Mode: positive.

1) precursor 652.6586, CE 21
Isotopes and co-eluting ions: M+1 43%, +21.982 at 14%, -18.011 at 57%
strong (>30%): 634.6489 [C42H84NO2+ (loss of H2O)] 652.6601 [C42H86NO3+ (precursor)]
medium (5-30%): 88.1121 266.2842 [C18H36N+] 284.2946 [C18H38NO+] 302.3052 [C18H40NO2+] 368.3890 [C24H50NO+]
weak (<5%): 616.6389 [C42H82NO+ (loss of 2 H2O)] 635.6526
Interpretation: Lipid Cer 42:0;O2 (C42H85NO3, [M+H]+), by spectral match. RT = 9.5 min

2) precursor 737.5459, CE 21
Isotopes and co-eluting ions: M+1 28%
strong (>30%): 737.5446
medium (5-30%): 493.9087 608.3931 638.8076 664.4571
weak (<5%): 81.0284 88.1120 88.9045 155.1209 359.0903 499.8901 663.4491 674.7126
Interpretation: No annotation. RT = 9.8 min

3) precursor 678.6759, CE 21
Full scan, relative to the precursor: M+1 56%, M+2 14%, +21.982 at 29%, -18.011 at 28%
strong (>30%): 264.2686 [C18H34N+] 660.6649 [C44H86NO2+ (loss of H2O)]
medium (5-30%): 252.2689 [C17H34N+] 282.2788 [C18H36NO+] 642.6576 661.6658 678.6758 [C44H88NO3+ (precursor)]
weak (<5%): 292.3004
Interpretation: Cer 18:1;O2/26:0, C44H87NO3, [M+H]+; ceramide by its class-specific fragments. RT = 9.7 min

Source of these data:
Source: Homo sapiens; human cytomegalovirus
Mass spectrometer: Thermo Orbitrap Exploris 240
Run details: strain: primary human foreskin fibroblasts (HFF); time: 72 hours post infection; material: cultured primary fibroblast cells; method: positive mode, reversed phase C18; treatment: HCMV infection with vehicle (water); dna synthesis inhibtor: H20 Time
Title: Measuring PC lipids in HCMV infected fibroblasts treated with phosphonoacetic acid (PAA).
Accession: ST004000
